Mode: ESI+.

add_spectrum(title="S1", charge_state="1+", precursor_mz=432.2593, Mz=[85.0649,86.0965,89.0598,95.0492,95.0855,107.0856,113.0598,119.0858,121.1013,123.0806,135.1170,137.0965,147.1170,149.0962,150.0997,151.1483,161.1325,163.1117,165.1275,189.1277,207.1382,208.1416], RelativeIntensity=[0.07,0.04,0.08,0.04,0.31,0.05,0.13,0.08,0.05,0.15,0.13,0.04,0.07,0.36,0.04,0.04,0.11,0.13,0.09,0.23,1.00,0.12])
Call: Likely formula C21H34O8 ([M+NH4]+, ion C21H38NO8+). Eluted at 142 s.
Annotated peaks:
  m/z 207.1382 C13H19O2+
  m/z 189.1277 C13H17O+
  m/z 165.1275 C11H17O+
  m/z 163.1117 C11H15O+
  m/z 161.1325 C12H17+
  m/z 151.1483 C11H19+
  m/z 149.0962 C10H13O+
  m/z 147.1170 C11H15+
  m/z 137.0965 C9H13O+
  m/z 135.1170 C10H15+
  m/z 121.1013 C9H13+
  m/z 119.0858 C9H11+
  m/z 113.0598 C6H9O2+
  m/z 107.0856 C8H11+
  m/z 95.0855 C7H11+
  m/z 89.0598 C4H9O2+
  m/z 85.0649 C5H9O+

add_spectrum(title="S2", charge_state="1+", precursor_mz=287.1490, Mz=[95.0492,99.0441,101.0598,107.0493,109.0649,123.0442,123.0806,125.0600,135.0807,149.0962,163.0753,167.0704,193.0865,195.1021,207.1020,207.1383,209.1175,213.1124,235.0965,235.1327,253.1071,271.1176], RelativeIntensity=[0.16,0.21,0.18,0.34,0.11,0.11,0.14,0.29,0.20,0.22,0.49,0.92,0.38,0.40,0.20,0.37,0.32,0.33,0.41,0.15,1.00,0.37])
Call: Likely formula C14H22O6 ([M+H]+, ion C14H23O6+). Eluted at 144 s.
Annotated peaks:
  m/z 271.1176 C13H19O6+ (loss of CH4)
  m/z 253.1071 C13H17O5+ (loss of CH6O)
  m/z 235.0965 C13H15O4+ (loss of CH8O2)
  m/z 213.1124 C11H17O4+ (loss of C3H6O2)
  m/z 209.1175 C12H17O3+ (loss of C2H6O3)
  m/z 207.1383 C13H19O2+ (loss of CH4O4)
  m/z 207.1020 C12H15O3+ (loss of C2H8O3)
  m/z 195.1021 C11H15O3+ (loss of C3H8O3)
  m/z 193.0865 C11H13O3+ (loss of C3H10O3)
  m/z 167.0704 C9H11O3+ (loss of C5H12O3)
  m/z 149.0962 C10H13O+ (loss of C4H10O5)
  m/z 135.0807 C9H11O+ (loss of C5H12O5)
  m/z 125.0600 C7H9O2+ (loss of C7H14O4)
  m/z 123.0442 C7H7O2+ (loss of C7H16O4)
  m/z 109.0649 C7H9O+ (loss of C7H14O5)
  m/z 107.0493 C7H7O+ (loss of C7H16O5)
  m/z 101.0598 C5H9O2+ (loss of C9H14O4)
  m/z 99.0441 C5H7O2+ (loss of C9H16O4)
  m/z 95.0492 C6H7O+ (loss of C8H16O5)

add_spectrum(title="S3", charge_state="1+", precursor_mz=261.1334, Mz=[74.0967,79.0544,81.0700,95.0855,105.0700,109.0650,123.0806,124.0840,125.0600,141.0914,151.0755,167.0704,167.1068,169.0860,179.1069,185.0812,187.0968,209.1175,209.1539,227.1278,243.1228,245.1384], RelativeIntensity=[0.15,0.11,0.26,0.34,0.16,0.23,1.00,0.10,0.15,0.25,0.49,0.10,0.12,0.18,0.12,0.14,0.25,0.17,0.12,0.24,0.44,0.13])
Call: Likely formula C12H20O6 ([M+H]+, ion C12H21O6+). Eluted at 145 s.
Annotated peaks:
  m/z 243.1228 C12H19O5+ (loss of H2O)
  m/z 187.0968 C9H15O4+ (loss of C3H6O2)
  m/z 185.0812 C9H13O4+ (loss of C3H8O2)
  m/z 179.1069 C11H15O2+ (loss of CH6O4)
  m/z 169.0860 C9H13O3+ (loss of C3H8O3)
  m/z 167.1068 C10H15O2+ (loss of C2H6O4)
  m/z 167.0704 C9H11O3+ (loss of C3H10O3)
  m/z 151.0755 C9H11O2+ (loss of C3H10O4)
  m/z 141.0914 C8H13O2+ (loss of C4H8O4)
  m/z 125.0600 C7H9O2+ (loss of C5H12O4)
  m/z 109.0650 C7H9O+ (loss of C5H12O5)
  m/z 105.0700 C8H9+ (loss of C4H12O6)
  m/z 95.0855 C7H11+ (loss of C5H10O6)
  m/z 81.0700 C6H9+ (loss of C6H12O6)
  m/z 79.0544 C6H7+ (loss of C6H14O6)

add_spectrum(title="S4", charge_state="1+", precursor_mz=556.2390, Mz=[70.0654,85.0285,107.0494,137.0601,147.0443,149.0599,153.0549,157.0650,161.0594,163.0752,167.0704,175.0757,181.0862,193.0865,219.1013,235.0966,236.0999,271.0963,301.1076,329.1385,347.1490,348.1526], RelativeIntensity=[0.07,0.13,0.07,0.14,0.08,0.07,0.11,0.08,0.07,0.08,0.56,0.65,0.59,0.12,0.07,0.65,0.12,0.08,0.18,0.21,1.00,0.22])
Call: Composition C26H38NO12+; not identified further. Likely class: 2-arylbenzofuran flavonoids. Eluted at 147 s.
Annotated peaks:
  m/z 347.1490 C19H23O6+
  m/z 329.1385 C19H21O5+
  m/z 301.1076 C17H17O5+
  m/z 271.0963 C16H15O4+
  m/z 235.0966 C13H15O4+
  m/z 219.1013 C13H15O3+
  m/z 193.0865 C11H13O3+
  m/z 181.0862 C10H13O3+
  m/z 175.0757 C11H11O2+
  m/z 167.0704 C9H11O3+
  m/z 163.0752 C10H11O2+
  m/z 161.0594 C10H9O2+
  m/z 157.0650 C11H9O+
  m/z 153.0549 C8H9O3+
  m/z 149.0599 C9H9O2+
  m/z 147.0443 C9H7O2+
  m/z 137.0601 C8H9O2+
  m/z 107.0494 C7H7O+
  m/z 85.0285 C4H5O2+

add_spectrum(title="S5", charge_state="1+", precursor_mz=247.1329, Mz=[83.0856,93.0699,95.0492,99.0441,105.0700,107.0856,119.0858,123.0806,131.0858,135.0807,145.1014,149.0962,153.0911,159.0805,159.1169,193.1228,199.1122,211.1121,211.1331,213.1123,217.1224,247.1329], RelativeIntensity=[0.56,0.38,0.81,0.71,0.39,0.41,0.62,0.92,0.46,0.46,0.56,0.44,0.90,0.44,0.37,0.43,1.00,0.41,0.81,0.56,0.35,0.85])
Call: Composition C15H19O3+; not identified further. Eluted at 148 s.
Annotated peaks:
  m/z 247.1329 C15H19O3+ (precursor)
  m/z 217.1224 C14H17O2+ (loss of CH2O)
  m/z 211.1121 C15H15O+ (loss of 2 H2O)
  m/z 199.1122 C14H15O+ (loss of CH4O2)
  m/z 193.1228 C12H17O2+ (loss of C3H2O)
  m/z 159.1169 C12H15+ (loss of C3H4O3)
  m/z 159.0805 C11H11O+ (loss of C4H8O2)
  m/z 153.0911 C9H13O2+ (loss of C6H6O)
  m/z 149.0962 C10H13O+ (loss of C5H6O2)
  m/z 145.1014 C11H13+ (loss of C4H6O3)
  m/z 135.0807 C9H11O+ (loss of C6H8O2)
  m/z 131.0858 C10H11+ (loss of C5H8O3)
  m/z 119.0858 C9H11+ (loss of C6H8O3)
  m/z 107.0856 C8H11+ (loss of C7H8O3)
  m/z 105.0700 C8H9+ (loss of C7H10O3)
  m/z 99.0441 C5H7O2+ (loss of C10H12O)
  m/z 95.0492 C6H7O+ (loss of C9H12O2)
  m/z 93.0699 C7H9+ (loss of C8H10O3)
  m/z 83.0856 C6H11+ (loss of C9H8O3)

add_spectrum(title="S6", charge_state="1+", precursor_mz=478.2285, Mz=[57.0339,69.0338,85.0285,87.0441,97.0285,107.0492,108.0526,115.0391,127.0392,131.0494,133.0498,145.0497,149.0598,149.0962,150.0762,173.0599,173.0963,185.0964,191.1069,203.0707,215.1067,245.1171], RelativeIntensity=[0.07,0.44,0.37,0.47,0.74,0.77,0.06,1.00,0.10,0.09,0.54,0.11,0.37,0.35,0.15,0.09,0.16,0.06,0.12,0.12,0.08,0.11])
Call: C21H32O11, [M+NH4]+, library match (level 2). SMILES Oc1ccc(CCC(C)OC2OC(COC3OCC(O)(CO)C3O)C(O)C(O)C2O)cc1 A positional isomer or stereoisomer could give the same spectrum. Eluted at 150 s.
Annotated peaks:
  m/z 245.1171 C15H17O3+
  m/z 215.1067 C14H15O2+
  m/z 203.0707 C12H11O3+
  m/z 191.1069 C12H15O2+
  m/z 185.0964 C13H13O+
  m/z 173.0963 C12H13O+
  m/z 173.0599 C11H9O2+
  m/z 150.0762 C5H12NO4+
  m/z 149.0962 C10H13O+
  m/z 149.0598 C9H9O2+
  m/z 145.0497 C6H9O4+
  m/z 133.0498 C5H9O4+
  m/z 131.0494 C9H7O+
  m/z 127.0392 C6H7O3+
  m/z 115.0391 C5H7O3+
  m/z 107.0492 C7H7O+
  m/z 97.0285 C5H5O2+
  m/z 87.0441 C4H7O2+
  m/z 85.0285 C4H5O2+
  m/z 69.0338 C4H5O+
  m/z 57.0339 C3H5O+

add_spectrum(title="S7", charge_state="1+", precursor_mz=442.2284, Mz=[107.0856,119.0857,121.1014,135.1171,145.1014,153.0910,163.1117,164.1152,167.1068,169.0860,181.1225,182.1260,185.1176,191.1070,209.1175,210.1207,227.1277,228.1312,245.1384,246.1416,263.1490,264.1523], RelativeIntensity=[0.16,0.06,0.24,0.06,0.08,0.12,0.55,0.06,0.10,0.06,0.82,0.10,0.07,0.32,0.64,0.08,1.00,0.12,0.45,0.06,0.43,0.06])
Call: Likely formula C18H32O11 ([M+NH4]+, ion C18H36NO11+). Eluted at 151 s.
Annotated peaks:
  m/z 263.1490 C12H23O6+ (loss of C6H13NO5)
  m/z 245.1384 C12H21O5+ (loss of C6H15NO6)
  m/z 227.1277 C12H19O4+
  m/z 209.1175 C12H17O3+
  m/z 191.1070 C12H15O2+
  m/z 185.1176 C10H17O3+
  m/z 181.1225 C11H17O2+
  m/z 169.0860 C9H13O3+
  m/z 167.1068 C10H15O2+
  m/z 163.1117 C11H15O+
  m/z 153.0910 C9H13O2+
  m/z 145.1014 C11H13+
  m/z 135.1171 C10H15+
  m/z 121.1014 C9H13+
  m/z 119.0857 C9H11+
  m/z 107.0856 C8H11+

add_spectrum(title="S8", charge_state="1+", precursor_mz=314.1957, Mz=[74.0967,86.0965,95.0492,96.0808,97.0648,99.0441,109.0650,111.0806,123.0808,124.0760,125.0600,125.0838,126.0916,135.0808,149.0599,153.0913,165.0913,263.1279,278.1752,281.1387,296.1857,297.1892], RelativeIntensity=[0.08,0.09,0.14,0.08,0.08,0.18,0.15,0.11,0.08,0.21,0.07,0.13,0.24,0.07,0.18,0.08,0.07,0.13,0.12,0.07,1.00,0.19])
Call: Composition C16H28NO5+; not identified further. Eluted at 152 s.
Annotated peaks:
  m/z 296.1857 C16H26NO4+ (loss of H2O)
  m/z 278.1752 C16H24NO3+ (loss of 2 H2O)
  m/z 165.0913 C10H13O2+ (loss of C6H15NO3)
  m/z 153.0913 C9H13O2+ (loss of C7H15NO3)
  m/z 149.0599 C9H9O2+ (loss of C7H19NO3)
  m/z 135.0808 C9H11O+ (loss of C7H17NO4)
  m/z 126.0916 C7H12NO+ (loss of C9H16O4)
  m/z 125.0600 C7H9O2+ (loss of C9H19NO3)
  m/z 124.0760 C7H10NO+ (loss of C9H18O4)
  m/z 111.0806 C7H11O+
  m/z 109.0650 C7H9O+
  m/z 99.0441 C5H7O2+
  m/z 97.0648 C6H9O+
  m/z 96.0808 C6H10N+
  m/z 95.0492 C6H7O+
  m/z 86.0965 C5H12N+
  m/z 74.0967 C4H12N+

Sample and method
Organism: Homo sapiens
MS platform: Q Exactive
Study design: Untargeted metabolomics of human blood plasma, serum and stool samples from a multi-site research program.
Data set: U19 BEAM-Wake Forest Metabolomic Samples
